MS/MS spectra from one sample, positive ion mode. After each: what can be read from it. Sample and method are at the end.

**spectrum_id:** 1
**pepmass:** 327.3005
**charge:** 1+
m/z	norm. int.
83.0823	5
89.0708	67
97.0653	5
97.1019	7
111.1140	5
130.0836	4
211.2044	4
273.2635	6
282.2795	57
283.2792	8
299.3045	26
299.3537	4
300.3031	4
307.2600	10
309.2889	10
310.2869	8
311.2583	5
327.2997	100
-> The ion is C19H39N2O2+. RT 387 s.
Chance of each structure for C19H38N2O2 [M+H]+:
N-[(2S)-1-amino-1-oxopropan-2-yl]hexadecanamide, CCCCCCCCCCCCCCCC(=O)NC(C)C(N)=O, p=0.14
N-[2-(methylamino)-2-oxoethyl]hexadecanamide, CCCCCCCCCCCCCCCC(=O)NCC(=O)NC, p=0.13
N-[(2S)-1-amino-3-methyl-1-oxobutan-2-yl]tetradecanamide, CCCCCCCCCCCCCC(=O)NC(C(N)=O)C(C)C, p=0.05
not listed, p=0.68
Fragment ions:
m/z 89.0708 C3H9N2O+
m/z 97.0653 C6H9O+
m/z 97.1019 C7H13+
m/z 211.2044 C14H27O+ loss of C5H12N2O
m/z 282.2795 C18H36NO+ loss of CH3NO
m/z 299.3045 C18H39N2O+ loss of CO
m/z 309.2889 C19H37N2O+ loss of H2O
m/z 327.2997 precursor

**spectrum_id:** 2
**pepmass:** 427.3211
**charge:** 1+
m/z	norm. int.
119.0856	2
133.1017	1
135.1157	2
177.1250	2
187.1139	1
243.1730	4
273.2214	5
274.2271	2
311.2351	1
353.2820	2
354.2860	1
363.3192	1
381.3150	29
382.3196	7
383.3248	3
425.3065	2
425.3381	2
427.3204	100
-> The ion is C28H43O3+. RT 421 s.
Fragment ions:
m/z 119.0856 C9H11+
m/z 135.1157 C10H15+
m/z 243.1730 C17H23O+ loss of C11H20O2
m/z 273.2214 C19H29O+ loss of C9H14O2
m/z 311.2351 C22H31O+ loss of C6H12O2
m/z 353.2820 C25H37O+ loss of C3H6O2
m/z 381.3150 C27H41O+ loss of CH2O2
m/z 427.3204 precursor

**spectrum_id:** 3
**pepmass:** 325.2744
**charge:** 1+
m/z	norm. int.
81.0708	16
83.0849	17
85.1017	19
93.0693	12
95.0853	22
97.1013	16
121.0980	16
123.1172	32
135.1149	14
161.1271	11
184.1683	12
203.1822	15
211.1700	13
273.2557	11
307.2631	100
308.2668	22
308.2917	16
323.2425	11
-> The ion is C20H37O3+. RT 405 s.
Fragment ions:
m/z 83.0849 C6H11+
m/z 85.1017 C6H13+
m/z 93.0693 C7H9+
m/z 95.0853 C7H11+
m/z 97.1013 C7H13+
m/z 123.1172 C9H15+
m/z 307.2631 C20H35O2+ loss of H2O

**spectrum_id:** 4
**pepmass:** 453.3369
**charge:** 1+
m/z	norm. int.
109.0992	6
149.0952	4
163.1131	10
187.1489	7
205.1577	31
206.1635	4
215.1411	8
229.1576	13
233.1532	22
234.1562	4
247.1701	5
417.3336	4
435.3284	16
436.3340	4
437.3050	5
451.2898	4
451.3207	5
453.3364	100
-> The ion is C30H45O3+. RT 411 s.
Chance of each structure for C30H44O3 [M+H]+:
Melliferone, CC1(C)CCC23CCC4(C)C5(C)CCC6C(C)(C)C(=O)CCC6(C)C5C=CC4(OC2=O)C3C1, p=0.18
not listed, p=0.82
Fragment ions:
m/z 149.0952 C10H13O+
m/z 205.1577 C14H21O+
m/z 229.1576 C16H21O+
m/z 233.1532 C15H21O2+
m/z 437.3050 C29H41O3+ loss of CH4
m/z 453.3364 precursor

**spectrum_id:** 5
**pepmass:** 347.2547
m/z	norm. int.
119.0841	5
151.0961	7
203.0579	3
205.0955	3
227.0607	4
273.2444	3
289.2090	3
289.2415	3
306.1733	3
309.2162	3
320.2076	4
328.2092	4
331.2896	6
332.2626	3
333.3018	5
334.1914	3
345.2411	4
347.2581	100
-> No confident match or formula. RT 404 s.

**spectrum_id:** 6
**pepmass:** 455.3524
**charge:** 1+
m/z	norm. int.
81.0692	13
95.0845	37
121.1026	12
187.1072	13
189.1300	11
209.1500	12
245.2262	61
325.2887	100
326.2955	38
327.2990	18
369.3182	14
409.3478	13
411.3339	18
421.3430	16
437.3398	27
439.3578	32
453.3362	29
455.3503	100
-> The ion is C30H47O3+. RT 419 s.
Chance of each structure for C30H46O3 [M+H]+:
Moronic acid, CC1(C)C=C2C3CCC4C5(C)CCC(=O)C(C)(C)C5CCC4(C)C3(C)CCC2(C(=O)O)CC1, p=0.07
oleanonic acid, CC1(C)CCC2(C(=O)O)CCC3(C)C(=CCC4C5(C)CCC(=O)C(C)(C)C5CCC43C)C2C1, p=0.04
fatsicarpain D, CC1(C)CCC2(C(=O)O)CCC3(C)C(=CC=C4C5(C)CCC(O)C(C)(C)C5CCC43C)C2C1, p=0.03
not listed, p=0.86
Fragment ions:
m/z 81.0692 C6H9+
m/z 95.0845 C7H11+
m/z 245.2262 C18H29+
m/z 325.2887 C24H37+ loss of C6H10O3
m/z 326.2955 C24H38+•
m/z 437.3398 C30H45O2+ loss of H2O
m/z 455.3503 precursor

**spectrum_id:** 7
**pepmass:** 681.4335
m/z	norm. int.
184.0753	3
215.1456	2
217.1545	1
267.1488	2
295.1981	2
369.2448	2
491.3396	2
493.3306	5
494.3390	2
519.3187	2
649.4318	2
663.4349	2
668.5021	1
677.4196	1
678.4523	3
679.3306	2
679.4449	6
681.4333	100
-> No confident match or formula. RT 393 s.

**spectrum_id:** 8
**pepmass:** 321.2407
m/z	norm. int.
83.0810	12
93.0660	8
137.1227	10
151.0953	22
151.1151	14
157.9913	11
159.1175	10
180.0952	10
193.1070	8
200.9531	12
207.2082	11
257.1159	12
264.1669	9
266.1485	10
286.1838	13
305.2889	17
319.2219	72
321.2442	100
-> Unknown. RT 383 s.
